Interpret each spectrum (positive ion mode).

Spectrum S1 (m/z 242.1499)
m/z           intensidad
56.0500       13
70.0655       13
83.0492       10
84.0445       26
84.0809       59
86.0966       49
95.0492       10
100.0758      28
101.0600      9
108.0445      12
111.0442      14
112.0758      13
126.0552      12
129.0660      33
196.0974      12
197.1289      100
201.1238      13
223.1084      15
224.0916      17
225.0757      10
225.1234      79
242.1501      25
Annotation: Ion C11H20N3O3+, likely [M+H]+ of C11H19N3O3; structure open. Likely class: Carboxylic acids and derivatives. RT = 1.2 min.
Peaks: 56.0500 C3H6N+ (C8H14N2O3 lost); 70.0655 C4H8N+ (C7H12N2O3 lost); 83.0492 C5H7O+ (C6H13N3O2 lost); 84.0445 C4H6NO+ (C7H14N2O2 lost); 84.0809 C5H10N+ (C6H10N2O3 lost); 86.0966 C5H12N+ (C6H8N2O3 lost); 95.0492 C6H7O+ (C5H13N3O2 lost); 100.0758 C5H10NO+ (C6H10N2O2 lost); 101.0600 C5H9O2+ (C6H11N3O lost); 108.0445 C6H6NO+ (C5H14N2O2 lost); 111.0442 C6H7O2+ (C5H13N3O lost); 112.0758 C6H10NO+ (C5H10N2O2 lost); 126.0552 C6H8NO2+ (C5H12N2O lost); 129.0660 C5H9N2O2+ (C6H11NO lost); 196.0974 C10H14NO3+ (CH6N2 lost); 197.1289 C10H17N2O2+ (CH3NO lost); 201.1238 C9H17N2O3+ (C2H3N lost); 225.1234 C11H17N2O3+ (NH3 lost); 242.1501 C11H20N3O3+ (precursor)
Ranked candidates for C11H19N3O3 [M+H]+: CC(C)CC1NC(=O)C(CCC(N)=O)NC1=O 0.38; 3-(5-butan-2-yl-3,6-dioxopiperazin-2-yl)propanamide, CCC(C)C1NC(=O)C(CCC(N)=O)NC1=O (in silico) 0.06; other 0.56

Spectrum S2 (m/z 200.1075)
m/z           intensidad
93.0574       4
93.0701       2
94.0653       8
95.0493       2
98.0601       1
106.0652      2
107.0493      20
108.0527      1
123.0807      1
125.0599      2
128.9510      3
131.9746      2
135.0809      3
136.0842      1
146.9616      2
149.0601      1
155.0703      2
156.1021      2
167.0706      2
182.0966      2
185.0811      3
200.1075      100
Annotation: Ion C13H14NO+, likely [M+H]+ of C13H13NO; structure open. RT = 1.2 min.
Peaks: 93.0574 C6H7N+•; 93.0701 C7H9+ (C6H5NO lost); 94.0653 C6H8N+ (C7H6O lost); 95.0493 C6H7O+ (C7H7N lost); 98.0601 C5H8NO+ (C8H6 lost); 106.0652 C7H8N+ (C6H6O lost); 107.0493 C7H7O+ (C6H7N lost); 123.0807 C8H11O+ (C5H3N lost); 135.0809 C9H11O+ (C4H3N lost); 182.0966 C13H12N+ (H2O lost); 200.1075 C13H14NO+ (precursor)

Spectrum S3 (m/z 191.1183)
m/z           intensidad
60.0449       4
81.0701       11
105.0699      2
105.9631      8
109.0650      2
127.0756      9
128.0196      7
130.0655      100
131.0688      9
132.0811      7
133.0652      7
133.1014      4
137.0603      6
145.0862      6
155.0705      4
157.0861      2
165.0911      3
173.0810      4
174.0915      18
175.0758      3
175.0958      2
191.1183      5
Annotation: Ion formula C11H15N2O+; adduct and structure open. Likely class: Indoles and derivatives. RT = 1.5 min.
Peaks: 81.0701 C6H9+ (C5H6N2O lost); 130.0655 C9H8N+ (C2H7NO lost); 132.0811 C9H10N+ (C2H5NO lost); 133.0652 C9H9O+ (C2H6N2 lost); 133.1014 C10H13+ (CH2N2O lost); 174.0915 C11H12NO+ (NH3 lost); 191.1183 C11H15N2O+ (precursor)

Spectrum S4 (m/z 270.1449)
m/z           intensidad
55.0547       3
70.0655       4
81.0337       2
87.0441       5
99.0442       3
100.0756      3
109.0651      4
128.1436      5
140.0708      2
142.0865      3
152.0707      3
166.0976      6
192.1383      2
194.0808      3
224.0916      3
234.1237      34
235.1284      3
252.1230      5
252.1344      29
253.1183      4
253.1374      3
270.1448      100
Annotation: Ion C12H20N3O4+, likely [M+H]+ of C12H19N3O4; structure open. RT = 1.5 min.
Peaks: 55.0547 C4H7+; 70.0655 C4H8N+; 81.0337 C5H5O+ (C7H15N3O3 lost); 87.0441 C4H7O2+ (C8H13N3O2 lost); 99.0442 C5H7O2+ (C7H13N3O2 lost); 100.0756 C5H10NO+ (C7H10N2O3 lost); 109.0651 C7H9O+ (C5H11N3O3 lost); 128.1436 C8H18N+ (C4H2N2O4 lost); 140.0708 C7H10NO2+ (C5H10N2O2 lost); 142.0865 C7H12NO2+ (C5H8N2O2 lost); 152.0707 C8H10NO2+ (C4H10N2O2 lost); 166.0976 C8H12N3O+ (C4H8O3 lost); 194.0808 C10H12NO3+ (C2H8N2O lost); 224.0916 C11H14NO4+ (CH6N2 lost); 234.1237 C12H16N3O2+ (2 H2O lost); 252.1344 C12H18N3O3+ (H2O lost); 253.1183 C12H17N2O4+ (NH3 lost); 270.1448 C12H20N3O4+ (precursor)

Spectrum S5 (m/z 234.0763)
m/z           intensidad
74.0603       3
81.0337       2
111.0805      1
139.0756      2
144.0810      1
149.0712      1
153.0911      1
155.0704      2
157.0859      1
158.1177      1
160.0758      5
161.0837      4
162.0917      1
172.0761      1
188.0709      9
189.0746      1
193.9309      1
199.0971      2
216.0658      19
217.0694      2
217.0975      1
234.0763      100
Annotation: Ion C12H12NO4+, likely [M+H]+ of C12H11NO4; structure open. RT = 1.6 min.
Peaks: 81.0337 C5H5O+ (C7H7NO3 lost); 144.0810 C10H10N+ (C2H2O4 lost); 160.0758 C10H10NO+ (C2H2O3 lost); 161.0837 C10H11NO+•; 162.0917 C10H12NO+ (C2O3 lost); 172.0761 C11H10NO+ (CH2O3 lost); 188.0709 C11H10NO2+ (CH2O2 lost); 216.0658 C12H10NO3+ (H2O lost); 234.0763 C12H12NO4+ (precursor)

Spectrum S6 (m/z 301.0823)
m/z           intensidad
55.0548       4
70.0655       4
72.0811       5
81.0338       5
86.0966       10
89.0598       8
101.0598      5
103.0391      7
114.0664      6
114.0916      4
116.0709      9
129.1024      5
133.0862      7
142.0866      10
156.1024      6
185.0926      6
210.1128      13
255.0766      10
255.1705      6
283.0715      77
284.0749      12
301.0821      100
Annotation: Ion C15H13N2O5+, likely [M+H]+ of C15H12N2O5; structure open. RT = 1.6 min.
Peaks: 55.0548 C4H7+; 81.0338 C5H5O+; 103.0391 C4H7O3+ (C11H6N2O2 lost); 255.0766 C14H11N2O3+ (CH2O2 lost); 283.0715 C15H11N2O4+ (H2O lost); 301.0821 C15H13N2O5+ (precursor)
Ranked candidates for C15H12N2O5 [M+H]+: CN(C)c1ccc2nc3c(C(=O)O)cc(=O)c(O)c-3oc2c1 0.43; other 0.57

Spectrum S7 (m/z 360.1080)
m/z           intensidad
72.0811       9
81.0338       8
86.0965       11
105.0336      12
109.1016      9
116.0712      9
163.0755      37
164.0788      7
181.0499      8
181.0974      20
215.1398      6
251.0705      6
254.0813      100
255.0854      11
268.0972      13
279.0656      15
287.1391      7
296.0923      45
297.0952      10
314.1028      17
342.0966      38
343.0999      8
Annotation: Ion C18H18NO7+, likely [M+H]+ of C18H17NO7; structure open. RT = 1.6 min.
Peaks: 72.0811 C4H10N+; 81.0338 C5H5O+; 105.0336 C7H5O+; 109.1016 C8H13+; 116.0712 C5H10NO2+; 163.0755 C10H11O2+ (C8H7NO5 lost); 181.0499 C9H9O4+ (C9H9NO3 lost); 251.0705 C16H11O3+ (C2H7NO4 lost); 254.0813 C15H12NO3+ (C3H6O4 lost); 268.0972 C16H14NO3+ (C2H4O4 lost); 279.0656 C17H11O4+ (CH7NO3 lost); 296.0923 C17H14NO4+ (CH2O2 + H2O lost); 314.1028 C17H16NO5+ (CH2O2 lost)

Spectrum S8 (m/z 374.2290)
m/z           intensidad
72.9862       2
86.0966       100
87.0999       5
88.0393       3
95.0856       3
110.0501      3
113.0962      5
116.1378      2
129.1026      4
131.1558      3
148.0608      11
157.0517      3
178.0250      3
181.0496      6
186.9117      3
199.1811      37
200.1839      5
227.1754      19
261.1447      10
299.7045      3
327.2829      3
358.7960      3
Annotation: Ion C17H32N3O6+, likely [M+H]+ of C17H31N3O6; structure open. RT = 1.6 min.
Peaks: 86.0966 C5H12N+; 113.0962 C7H13O+; 148.0608 C5H10NO4+; 181.0496 C9H9O4+ (C8H23N3O2 lost); 199.1811 C11H23N2O+ (C6H9NO5 lost); 227.1754 C12H23N2O2+ (C5H9NO4 lost); 261.1447 C11H21N2O5+ (C6H11NO lost)
Ranked candidates for C17H31N3O6 [M+H]+: Ile-Ile-Glu, CCC(C)C(N)C(=O)NC(C(=O)NC(CCC(=O)O)C(=O)O)C(C)CC 0.06; Leu-Leu-Glu, CC(C)CC(N)C(=O)NC(CC(C)C)C(=O)NC(CCC(=O)O)C(=O)O 0.06; Ile-Leu-Glu, CCC(C)C(N)C(=O)NC(CC(C)C)C(=O)NC(CCC(=O)O)C(=O)O 0.05; other 0.83

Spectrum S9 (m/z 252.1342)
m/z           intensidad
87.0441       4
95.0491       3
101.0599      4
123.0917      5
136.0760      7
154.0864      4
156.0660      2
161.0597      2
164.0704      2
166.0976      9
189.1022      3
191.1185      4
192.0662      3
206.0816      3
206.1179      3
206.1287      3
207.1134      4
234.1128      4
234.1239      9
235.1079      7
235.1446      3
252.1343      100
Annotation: Ion C12H18N3O3+, likely [M+H]+ of C12H17N3O3; structure open. RT = 1.7 min.
Peaks: 87.0441 C4H7O2+ (C8H11N3O lost); 95.0491 C6H7O+ (C6H11N3O2 lost); 101.0599 C5H9O2+ (C7H9N3O lost); 123.0917 C7H11N2+ (C5H7NO3 lost); 136.0760 C8H10NO+ (C4H8N2O2 lost); 154.0864 C8H12NO2+ (C4H6N2O lost); 156.0660 C7H10NO3+ (C5H8N2 lost); 161.0597 C10H9O2+ (C2H9N3O lost); 164.0704 C9H10NO2+ (C3H8N2O lost); 166.0976 C8H12N3O+ (C4H6O2 lost); 189.1022 C11H13N2O+ (CH5NO2 lost); 191.1185 C11H15N2O+ (CH3NO2 lost); 192.0662 C10H10NO3+ (C2H8N2 lost); 206.0816 C11H12NO3+ (CH6N2 lost); 206.1287 C11H16N3O+ (CH2O2 lost); 207.1134 C11H15N2O2+ (CH3NO lost); 234.1239 C12H16N3O2+ (H2O lost); 235.1079 C12H15N2O3+ (NH3 lost); 252.1343 C12H18N3O3+ (precursor)

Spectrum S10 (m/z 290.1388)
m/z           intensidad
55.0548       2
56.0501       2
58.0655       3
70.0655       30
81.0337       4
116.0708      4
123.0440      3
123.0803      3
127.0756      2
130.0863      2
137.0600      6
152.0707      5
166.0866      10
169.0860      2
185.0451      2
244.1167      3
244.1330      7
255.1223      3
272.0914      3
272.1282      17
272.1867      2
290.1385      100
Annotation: Ion formula C16H20NO4+; adduct and structure open. RT = 1.8 min.
Peaks: 55.0548 C4H7+; 56.0501 C3H6N+; 58.0655 C3H8N+; 70.0655 C4H8N+; 81.0337 C5H5O+; 116.0708 C5H10NO2+ (C11H10O2 lost); 123.0440 C7H7O2+ (C9H13NO2 lost); 123.0803 C8H11O+ (C8H9NO3 lost); 127.0756 C7H11O2+ (C9H9NO2 lost); 130.0863 C6H12NO2+ (C10H8O2 lost); 137.0600 C8H9O2+ (C8H11NO2 lost); 152.0707 C8H10NO2+ (C8H10O2 lost); 166.0866 C9H12NO2+ (C7H8O2 lost); 169.0860 C9H13O3+ (C7H7NO lost); 244.1330 C15H18NO2+ (CH2O2 lost); 272.1282 C16H18NO3+ (H2O lost); 290.1385 C16H20NO4+ (precursor)

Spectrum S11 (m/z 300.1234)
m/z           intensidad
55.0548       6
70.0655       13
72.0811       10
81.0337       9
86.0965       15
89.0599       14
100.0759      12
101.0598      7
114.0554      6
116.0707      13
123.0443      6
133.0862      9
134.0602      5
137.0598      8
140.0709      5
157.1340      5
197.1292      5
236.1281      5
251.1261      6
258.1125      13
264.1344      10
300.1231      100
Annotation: Ion C17H18NO4+, likely [M+H]+ of C17H17NO4; structure open. RT = 1.8 min.
Peaks: 55.0548 C4H7+; 70.0655 C4H8N+; 72.0811 C4H10N+; 81.0337 C5H5O+; 86.0965 C5H12N+; 100.0759 C5H10NO+; 101.0598 C5H9O2+ (C12H9NO2 lost); 114.0554 C5H8NO2+ (C12H10O2 lost); 116.0707 C5H10NO2+ (C12H8O2 lost); 123.0443 C7H7O2+ (C10H11NO2 lost); 134.0602 C8H8NO+ (C9H10O3 lost); 137.0598 C8H9O2+ (C9H9NO2 lost); 140.0709 C7H10NO2+ (C10H8O2 lost); 258.1125 C15H16NO3+ (C2H2O lost); 300.1231 C17H18NO4+ (precursor)
Ranked candidates for C17H17NO4 [M+H]+: 2,3,9,10-Tetrahydroxyberbine, Oc1cc2c(cc1O)C1Cc3ccc(O)c(O)c3CN1CC2 0.14; other 0.86

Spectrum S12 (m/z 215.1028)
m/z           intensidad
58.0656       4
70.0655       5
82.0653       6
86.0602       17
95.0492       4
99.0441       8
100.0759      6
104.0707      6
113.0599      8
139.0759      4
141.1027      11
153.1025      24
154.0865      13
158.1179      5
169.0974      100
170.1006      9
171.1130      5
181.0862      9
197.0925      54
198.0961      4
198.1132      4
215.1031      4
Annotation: Ion C9H15N2O4+, likely [M+H]+ of C9H14N2O4; structure open. RT = 1.8 min.
Peaks: 70.0655 C4H8N+ (C5H7NO4 lost); 82.0653 C5H8N+ (C4H7NO4 lost); 86.0602 C4H8NO+ (C5H7NO3 lost); 99.0441 C5H7O2+ (C4H8N2O2 lost); 100.0759 C5H10NO+ (C4H5NO3 lost); 104.0707 C4H10NO2+ (C5H5NO2 lost); 113.0599 C6H9O2+ (C3H6N2O2 lost); 141.1027 C7H13N2O+ (C2H2O3 lost); 153.1025 C8H13N2O+ (CH2O3 lost); 154.0865 C8H12NO2+ (CH3NO2 lost); 169.0974 C8H13N2O2+ (CH2O2 lost); 171.1130 C8H15N2O2+ (CO2 lost); 197.0925 C9H13N2O3+ (H2O lost); 215.1031 C9H15N2O4+ (precursor)

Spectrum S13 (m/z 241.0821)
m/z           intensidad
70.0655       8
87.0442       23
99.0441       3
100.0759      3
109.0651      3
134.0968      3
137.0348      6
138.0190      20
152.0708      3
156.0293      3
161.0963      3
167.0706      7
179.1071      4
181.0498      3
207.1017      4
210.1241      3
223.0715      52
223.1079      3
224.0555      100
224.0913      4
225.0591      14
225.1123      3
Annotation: Ion C10H13N2O5+, likely [M+H]+ of C10H12N2O5; structure open. RT = 1.9 min.
Peaks: 70.0655 C4H8N+ (C6H5NO5 lost); 87.0442 C4H7O2+ (C6H6N2O3 lost); 137.0348 C6H5N2O2+ (C4H8O3 lost); 138.0190 C6H4NO3+ (C4H9NO2 lost); 167.0706 C9H11O3+ (CH2N2O2 lost); 223.0715 C10H11N2O4+ (H2O lost); 224.0555 C10H10NO5+ (NH3 lost)

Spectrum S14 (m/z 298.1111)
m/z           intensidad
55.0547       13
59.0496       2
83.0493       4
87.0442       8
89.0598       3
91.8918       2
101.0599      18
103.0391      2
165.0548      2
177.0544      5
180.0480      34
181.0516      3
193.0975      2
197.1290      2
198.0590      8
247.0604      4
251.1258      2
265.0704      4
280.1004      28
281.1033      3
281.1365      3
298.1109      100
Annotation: Best ion formula, uncertain: C14H20NO4S+. RT = 1.9 min.
Peaks: 55.0547 C4H7+; 59.0496 C3H7O+; 83.0493 C5H7O+; 87.0442 C4H7O2+; 101.0599 C5H9O2+ (C9H11NO2S lost); 103.0391 C4H7O3+ (C10H13NOS lost); 165.0548 C9H9O3+ (C5H11NOS lost); 177.0544 C10H9O3+ (C4H11NOS lost); 180.0480 C9H10NOS+ (C5H10O3 lost); 198.0590 C9H12NO2S+ (C5H8O2 lost); 280.1004 C14H18NO3S+ (H2O lost); 298.1109 C14H20NO4S+ (precursor)

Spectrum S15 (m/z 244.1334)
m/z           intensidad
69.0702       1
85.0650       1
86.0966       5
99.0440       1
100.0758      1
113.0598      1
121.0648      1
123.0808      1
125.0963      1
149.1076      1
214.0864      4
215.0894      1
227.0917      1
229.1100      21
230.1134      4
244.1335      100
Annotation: Ion C15H18NO2+, likely [M+H]+ of C15H17NO2; structure open. RT = 1.9 min.
Peaks: 86.0966 C5H12N+ (C10H6O2 lost); 123.0808 C8H11O+ (C7H7NO lost); 214.0864 C13H12NO2+ (C2H6 lost); 229.1100 C14H15NO2+•; 244.1335 C15H18NO2+ (precursor)
Ranked candidates for C15H17NO2 [M+H]+: 4-methoxy-N-(4-methoxyphenyl)-N-methylaniline, COc1ccc(N(C)c2ccc(OC)cc2)cc1 0.12; 5,8-dimethoxy-1,2,3,4-tetrahydroacridine, COc1ccc(OC)c2nc3c(cc12)CCCC3 0.10; other 0.78

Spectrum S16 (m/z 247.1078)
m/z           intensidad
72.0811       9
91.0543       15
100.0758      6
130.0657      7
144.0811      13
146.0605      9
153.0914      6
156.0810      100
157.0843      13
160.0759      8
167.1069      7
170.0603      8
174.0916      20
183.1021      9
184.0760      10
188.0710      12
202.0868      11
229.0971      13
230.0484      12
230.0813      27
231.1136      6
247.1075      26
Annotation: Ion C13H15N2O3+, likely [M+H]+ of C13H14N2O3; structure open. RT = 1.9 min.
Peaks: 72.0811 C4H10N+ (C9H5NO3 lost); 91.0543 C7H7+ (C6H8N2O3 lost); 100.0758 C5H10NO+ (C8H5NO2 lost); 130.0657 C9H8N+ (C4H7NO3 lost); 144.0811 C10H10N+ (C3H5NO3 lost); 146.0605 C9H8NO+ (C4H7NO2 lost); 153.0914 C9H13O2+ (C4H2N2O lost); 156.0810 C11H10N+ (C2H5NO3 lost); 160.0759 C10H10NO+ (C3H5NO2 lost); 170.0603 C11H8NO+ (C2H7NO2 lost); 174.0916 C11H12NO+ (C2H3NO2 lost); 184.0760 C12H10NO+ (CH5NO2 lost); 188.0710 C11H10NO2+ (C2H5NO lost); 202.0868 C12H12NO2+ (CH3NO lost); 229.0971 C13H13N2O2+ (H2O lost); 230.0813 C13H12NO3+ (NH3 lost); 247.1075 C13H15N2O3+ (precursor)
Ranked candidates for C13H14N2O3 [M+H]+: O=C(O)C1Cc2c([nH]c3ccccc23)C(CO)N1 0.43; 2-amino-5-(1H-indol-3-yl)-4-oxopentanoic acid, NC(CC(=O)Cc1c[nH]c2ccccc12)C(=O)O 0.04; other 0.53

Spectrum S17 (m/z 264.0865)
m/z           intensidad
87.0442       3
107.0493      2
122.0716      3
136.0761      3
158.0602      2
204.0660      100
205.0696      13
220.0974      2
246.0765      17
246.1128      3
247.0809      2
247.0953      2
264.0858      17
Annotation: Ion C13H14NO5+, likely [M+H]+ of C13H13NO5; structure open. RT = 1.9 min.
Peaks: 204.0660 C11H10NO3+ (C2H4O2 lost); 246.0765 C13H12NO4+ (H2O lost); 264.0858 C13H14NO5+ (precursor)

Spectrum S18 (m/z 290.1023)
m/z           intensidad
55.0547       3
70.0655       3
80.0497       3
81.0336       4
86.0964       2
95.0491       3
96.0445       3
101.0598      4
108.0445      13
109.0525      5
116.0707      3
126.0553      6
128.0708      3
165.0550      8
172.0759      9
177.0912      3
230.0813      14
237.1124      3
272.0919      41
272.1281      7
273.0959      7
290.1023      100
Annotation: Ion formula C15H16NO5+; adduct and structure open. RT = 2.0 min.
Peaks: 55.0547 C4H7+; 70.0655 C4H8N+; 80.0497 C5H6N+; 81.0336 C5H5O+; 95.0491 C6H7O+ (C9H9NO4 lost); 96.0445 C5H6NO+ (C10H10O4 lost); 101.0598 C5H9O2+ (C10H7NO3 lost); 108.0445 C6H6NO+ (C9H10O4 lost); 109.0525 C6H7NO+•; 116.0707 C5H10NO2+ (C10H6O3 lost); 126.0553 C6H8NO2+ (C9H8O3 lost); 128.0708 C6H10NO2+ (C9H6O3 lost); 165.0550 C9H9O3+ (C6H7NO2 lost); 172.0759 C11H10NO+ (C4H6O4 lost); 177.0912 C11H13O2+ (C4H3NO3 lost); 230.0813 C13H12NO3+ (C2H4O2 lost); 272.0919 C15H14NO4+ (H2O lost); 290.1023 C15H16NO5+ (precursor)

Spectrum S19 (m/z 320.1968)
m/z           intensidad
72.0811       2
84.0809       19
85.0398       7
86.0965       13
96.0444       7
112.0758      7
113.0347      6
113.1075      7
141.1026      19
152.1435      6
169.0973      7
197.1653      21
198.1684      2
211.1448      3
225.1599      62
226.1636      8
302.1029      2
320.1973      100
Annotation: Ion formula C17H26N3O3+; adduct and structure open. RT = 2.0 min.
Peaks: 84.0809 C5H10N+; 85.0398 C3H5N2O+; 86.0965 C5H12N+; 96.0444 C5H6NO+; 112.0758 C6H10NO+; 113.0347 C4H5N2O2+; 113.1075 C6H13N2+; 141.1026 C7H13N2O+ (C10H13NO2 lost); 152.1435 C10H18N+ (C7H8N2O3 lost); 169.0973 C8H13N2O2+ (C9H13NO lost); 197.1653 C11H21N2O+ (C6H5NO2 lost); 211.1448 C11H19N2O2+ (C6H7NO lost); 225.1599 C12H21N2O2+ (C5H5NO lost); 320.1973 C17H26N3O3+ (precursor)

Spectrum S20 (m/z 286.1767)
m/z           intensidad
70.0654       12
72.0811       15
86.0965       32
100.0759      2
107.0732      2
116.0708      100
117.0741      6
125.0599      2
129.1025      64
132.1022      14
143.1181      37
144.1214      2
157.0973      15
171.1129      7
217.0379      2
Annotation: Level 3: related to the [M+H]+ ion of Leucylproline, CC(C)CC(N)C(=O)N1CCCC1C(=O)O, with +C2H3NO (+57.0215 Da). That gives C13H23N3O4 ([M+H]+). Treat the relationship as a lead only. RT = 2.0 min.
Peaks: 70.0654 C4H8N+; 72.0811 C4H10N+; 86.0965 C5H12N+; 116.0708 C5H10NO2+ (C8H14N2O2 lost); 129.1025 C6H13N2O+ (C7H11NO3 lost); 132.1022 C6H14NO2+ (C7H10N2O2 lost); 143.1181 C7H15N2O+ (C6H9NO3 lost)

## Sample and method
Source: Homo sapiens
Instrument: Q Exactive
Study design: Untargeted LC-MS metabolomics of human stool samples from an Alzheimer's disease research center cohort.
Material: stool
Dataset: U19 Stanford ADRC Samples
Accession: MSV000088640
